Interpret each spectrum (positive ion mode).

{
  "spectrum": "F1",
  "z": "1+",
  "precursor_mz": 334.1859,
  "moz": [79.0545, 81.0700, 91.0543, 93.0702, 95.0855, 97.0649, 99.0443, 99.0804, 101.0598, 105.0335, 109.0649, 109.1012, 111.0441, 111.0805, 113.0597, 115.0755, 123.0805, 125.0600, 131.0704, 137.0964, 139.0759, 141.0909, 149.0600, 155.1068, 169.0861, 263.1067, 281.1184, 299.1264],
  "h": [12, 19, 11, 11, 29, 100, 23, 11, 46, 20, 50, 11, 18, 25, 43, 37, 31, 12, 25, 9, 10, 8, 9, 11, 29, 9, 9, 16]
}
Likely formula C15H24O7 ([M+NH4]+, ion C15H28NO7+). Confidence 0.91. tR 209 s.
Peaks: 79.0545 = C6H7+; 81.0700 = C6H9+; 91.0543 = C7H7+; 93.0702 = C7H9+; 95.0855 = C7H11+; 97.0649 = C6H9O+; 99.0443 = C5H7O2+; 99.0804 = C6H11O+; 101.0598 = C5H9O2+; 105.0335 = C7H5O+; 109.0649 = C7H9O+; 109.1012 = C8H13+; 111.0441 = C6H7O2+; 111.0805 = C7H11O+; 113.0597 = C6H9O2+; 115.0755 = C6H11O2+; 125.0600 = C7H9O2+; 131.0704 = C6H11O3+; 137.0964 = C9H13O+; 139.0759 = C8H11O2+; 141.0909 = C8H13O2+; 149.0600 = C9H9O2+; 155.1068 = C9H15O2+; 169.0861 = C9H13O3+

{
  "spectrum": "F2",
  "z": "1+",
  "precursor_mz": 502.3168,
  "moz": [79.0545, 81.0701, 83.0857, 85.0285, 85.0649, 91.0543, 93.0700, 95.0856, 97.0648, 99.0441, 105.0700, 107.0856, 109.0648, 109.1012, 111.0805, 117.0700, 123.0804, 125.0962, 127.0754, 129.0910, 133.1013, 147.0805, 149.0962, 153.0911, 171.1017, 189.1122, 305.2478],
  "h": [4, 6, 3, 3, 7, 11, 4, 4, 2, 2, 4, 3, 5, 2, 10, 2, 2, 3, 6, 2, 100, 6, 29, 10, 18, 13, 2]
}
C29H40O6, [M+NH4]+: CCCc1ccc(C2OC(C(O)CO)C3OC(c4ccc(CCC)cc4)OC(CCC)C3O2)cc1 or an isomer (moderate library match). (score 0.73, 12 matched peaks). tR 338 s.
Peaks: 79.0545 = C6H7+; 85.0649 = C5H9O+; 91.0543 = C7H7+; 105.0700 = C8H9+; 109.0648 = C7H9O+; 133.1013 = C10H13+; 147.0805 = C10H11O+; 149.0962 = C10H13O+; 153.0911 = C9H13O2+; 171.1017 = C9H15O3+; 189.1122 = C9H17O4+

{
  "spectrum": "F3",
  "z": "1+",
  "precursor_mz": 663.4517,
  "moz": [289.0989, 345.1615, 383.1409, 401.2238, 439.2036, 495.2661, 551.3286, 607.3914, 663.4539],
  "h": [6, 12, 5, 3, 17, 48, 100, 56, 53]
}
Putatively Tris(2,4-di-tert-butylphenyl)phosphate (C42H63O4P, [M+H]+): CC(C)(C)c1ccc(OP(=O)(Oc2ccc(C(C)(C)C)cc2C(C)(C)C)Oc2ccc(C(C)(C)C)cc2C(C)(C)C)c(C(C)(C)C)c1. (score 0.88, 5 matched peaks). tR 359 s.
Peaks: 383.1409 = C22H24O4P+; 439.2036 = C26H32O4P+; 495.2661 = C30H40O4P+; 551.3286 = C34H48O4P+; 607.3914 = C38H56O4P+; 663.4539 = C42H64O4P+ (precursor)

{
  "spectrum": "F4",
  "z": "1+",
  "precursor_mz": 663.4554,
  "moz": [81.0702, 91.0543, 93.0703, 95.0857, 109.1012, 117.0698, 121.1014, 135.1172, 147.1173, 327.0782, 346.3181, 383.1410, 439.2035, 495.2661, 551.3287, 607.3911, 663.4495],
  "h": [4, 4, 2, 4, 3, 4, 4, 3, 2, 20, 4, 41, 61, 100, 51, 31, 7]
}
Tentative: Tris(2,4-di-tert-butylphenyl)phosphate (C42H63O4P, [M+H]+), CC(C)(C)c1ccc(OP(=O)(Oc2ccc(C(C)(C)C)cc2C(C)(C)C)Oc2ccc(C(C)(C)C)cc2C(C)(C)C)c(C(C)(C)C)c1, or a close isomer. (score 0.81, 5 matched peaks). tR 327 s.
Peaks: 383.1410 = C22H24O4P+; 439.2035 = C26H32O4P+; 495.2661 = C30H40O4P+; 551.3287 = C34H48O4P+; 607.3911 = C38H56O4P+; 663.4495 = C42H64O4P+ (precursor)

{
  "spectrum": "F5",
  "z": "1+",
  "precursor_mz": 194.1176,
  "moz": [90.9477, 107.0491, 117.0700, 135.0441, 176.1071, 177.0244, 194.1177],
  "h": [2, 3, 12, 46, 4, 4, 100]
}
Ion formula C11H16NO2+; adduct and structure open. Confidence 1.00. tR 98 s.
Peaks: 107.0491 = C7H7O+; 117.0700 = C9H9+; 135.0441 = C8H7O2+; 176.1071 = C11H14NO+; 194.1177 = C11H16NO2+ (precursor)

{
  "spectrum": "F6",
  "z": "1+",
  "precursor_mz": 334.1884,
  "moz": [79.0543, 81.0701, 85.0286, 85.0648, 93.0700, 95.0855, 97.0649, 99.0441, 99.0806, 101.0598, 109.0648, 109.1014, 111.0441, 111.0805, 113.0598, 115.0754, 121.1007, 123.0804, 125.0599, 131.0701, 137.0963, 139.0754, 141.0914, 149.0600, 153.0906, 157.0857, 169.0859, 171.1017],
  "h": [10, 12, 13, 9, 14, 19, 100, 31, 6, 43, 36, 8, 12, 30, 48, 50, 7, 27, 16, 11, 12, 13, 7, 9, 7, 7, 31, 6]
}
Likely formula C15H24O7 ([M+NH4]+, ion C15H28NO7+). Confidence 0.93. tR 386 s.
Peaks: 79.0543 = C6H7+; 81.0701 = C6H9+; 85.0286 = C4H5O2+; 85.0648 = C5H9O+; 93.0700 = C7H9+; 95.0855 = C7H11+; 97.0649 = C6H9O+; 99.0441 = C5H7O2+; 99.0806 = C6H11O+; 101.0598 = C5H9O2+; 109.0648 = C7H9O+; 109.1014 = C8H13+; 111.0441 = C6H7O2+; 111.0805 = C7H11O+; 113.0598 = C6H9O2+; 115.0754 = C6H11O2+; 121.1007 = C9H13+; 125.0599 = C7H9O2+; 131.0701 = C6H11O3+; 137.0963 = C9H13O+; 139.0754 = C8H11O2+; 141.0914 = C8H13O2+; 149.0600 = C9H9O2+; 153.0906 = C9H13O2+; 157.0857 = C8H13O3+; 169.0859 = C9H13O3+; 171.1017 = C9H15O3+

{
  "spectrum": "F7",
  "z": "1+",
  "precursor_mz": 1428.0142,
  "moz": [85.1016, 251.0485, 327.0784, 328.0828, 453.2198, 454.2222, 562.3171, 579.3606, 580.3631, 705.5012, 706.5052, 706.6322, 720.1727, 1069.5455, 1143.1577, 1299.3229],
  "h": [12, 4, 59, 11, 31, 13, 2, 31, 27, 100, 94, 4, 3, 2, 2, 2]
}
Unknown. tR 443 s.

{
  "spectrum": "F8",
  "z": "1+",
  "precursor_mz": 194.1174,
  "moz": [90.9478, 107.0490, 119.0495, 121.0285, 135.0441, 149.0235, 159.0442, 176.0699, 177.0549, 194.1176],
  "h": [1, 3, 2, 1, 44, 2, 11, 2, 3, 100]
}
Ion formula C11H16NO2+; adduct and structure open. Confidence 1.00. tR 128 s.
Peaks: 107.0490 = C7H7O+; 119.0495 = C8H7O+; 135.0441 = C8H7O2+; 194.1176 = C11H16NO2+ (precursor)

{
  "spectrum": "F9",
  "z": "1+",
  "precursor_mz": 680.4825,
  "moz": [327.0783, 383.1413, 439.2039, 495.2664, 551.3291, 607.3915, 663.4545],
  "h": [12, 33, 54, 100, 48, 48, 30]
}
[M+NH4]+ of C42H63O4P: Tris(2,4-di-tert-butylphenyl)phosphate, CC(C)(C)c1ccc(OP(=O)(Oc2ccc(C(C)(C)C)cc2C(C)(C)C)Oc2ccc(C(C)(C)C)cc2C(C)(C)C)c(C(C)(C)C)c1, or an isomer much like it. Likely class: Organic phosphoric acids and derivatives. Confidence 0.92. tR 454 s.
Peaks: 383.1413 = C22H24O4P+; 439.2039 = C26H32O4P+; 495.2664 = C30H40O4P+; 551.3291 = C34H48O4P+; 607.3915 = C38H56O4P+; 663.4545 = C42H64O4P+
Candidates for C42H63O4P [M+NH4]+, with the chance of each: Tris(2,4-di-tert-butylphenyl)phosphate, CC(C)(C)c1ccc(OP(=O)(Oc2ccc(C(C)(C)C)cc2C(C)(C)C)Oc2ccc(C(C)(C)C)cc2C(C)(C)C)c(C(C)(C)C)c1 42%; not listed 58%

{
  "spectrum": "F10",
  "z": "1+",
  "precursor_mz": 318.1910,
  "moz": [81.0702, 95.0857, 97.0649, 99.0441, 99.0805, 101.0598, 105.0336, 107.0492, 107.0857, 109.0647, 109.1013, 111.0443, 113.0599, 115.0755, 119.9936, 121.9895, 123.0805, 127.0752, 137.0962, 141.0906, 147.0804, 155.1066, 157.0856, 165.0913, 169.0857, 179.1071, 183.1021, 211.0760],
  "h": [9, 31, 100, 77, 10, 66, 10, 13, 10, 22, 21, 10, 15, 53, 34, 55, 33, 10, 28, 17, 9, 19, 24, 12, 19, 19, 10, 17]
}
Ion formula C15H28NO6+; adduct and structure open. Confidence 0.98. tR 189 s.
Peaks: 81.0702 = C6H9+; 95.0857 = C7H11+; 97.0649 = C6H9O+; 99.0441 = C5H7O2+; 99.0805 = C6H11O+; 101.0598 = C5H9O2+; 105.0336 = C7H5O+; 107.0492 = C7H7O+; 107.0857 = C8H11+; 109.0647 = C7H9O+; 109.1013 = C8H13+; 111.0443 = C6H7O2+; 113.0599 = C6H9O2+; 115.0755 = C6H11O2+; 127.0752 = C7H11O2+; 137.0962 = C9H13O+; 141.0906 = C8H13O2+; 147.0804 = C10H11O+; 155.1066 = C9H15O2+; 157.0856 = C8H13O3+; 165.0913 = C10H13O2+; 169.0857 = C9H13O3+; 183.1021 = C10H15O3+

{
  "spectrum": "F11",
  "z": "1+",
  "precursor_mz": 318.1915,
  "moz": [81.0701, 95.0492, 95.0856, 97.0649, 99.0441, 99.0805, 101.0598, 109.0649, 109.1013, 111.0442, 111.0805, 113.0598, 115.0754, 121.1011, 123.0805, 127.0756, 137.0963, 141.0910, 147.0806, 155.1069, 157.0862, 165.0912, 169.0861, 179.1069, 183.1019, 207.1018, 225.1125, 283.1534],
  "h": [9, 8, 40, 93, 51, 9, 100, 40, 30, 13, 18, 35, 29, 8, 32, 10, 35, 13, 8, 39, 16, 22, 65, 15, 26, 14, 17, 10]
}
Likely formula C15H24O6 ([M+NH4]+, ion C15H28NO6+). Confidence 0.93. tR 379 s.
Peaks: 81.0701 = C6H9+; 95.0492 = C6H7O+; 95.0856 = C7H11+; 97.0649 = C6H9O+; 99.0441 = C5H7O2+; 99.0805 = C6H11O+; 101.0598 = C5H9O2+; 109.0649 = C7H9O+; 109.1013 = C8H13+; 111.0442 = C6H7O2+; 111.0805 = C7H11O+; 113.0598 = C6H9O2+; 115.0754 = C6H11O2+; 121.1011 = C9H13+; 127.0756 = C7H11O2+; 137.0963 = C9H13O+; 141.0910 = C8H13O2+; 147.0806 = C10H11O+; 155.1069 = C9H15O2+; 157.0862 = C8H13O3+; 165.0912 = C10H13O2+; 169.0861 = C9H13O3+; 183.1019 = C10H15O3+; 207.1018 = C12H15O3+; 225.1125 = C12H17O4+; 283.1534 = C15H23O5+

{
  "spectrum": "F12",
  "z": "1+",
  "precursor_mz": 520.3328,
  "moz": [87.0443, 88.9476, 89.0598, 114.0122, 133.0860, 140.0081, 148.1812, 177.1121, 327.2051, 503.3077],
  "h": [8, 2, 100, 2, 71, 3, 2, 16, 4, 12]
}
C22H46O12, seen as [M+NH4]+. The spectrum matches undecaethylene glycol, OCCOCCOCCOCCOCCOCCOCCOCCOCCOCCOCCO (MSI level 2). Regioisomers cannot be ruled out by MS2. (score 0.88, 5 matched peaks). tR 138 s.
Peaks: 87.0443 = C4H7O2+; 89.0598 = C4H9O2+; 133.0860 = C6H13O3+; 177.1121 = C8H17O4+; 503.3077 = C22H47O12+

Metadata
Source: Marinobacter
Instrument: Q Exactive
Preparation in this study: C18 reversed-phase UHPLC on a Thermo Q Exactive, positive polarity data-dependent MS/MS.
Treatment: iron 3 mM
Data set: Bacterial inhibitory zone exp 20190118
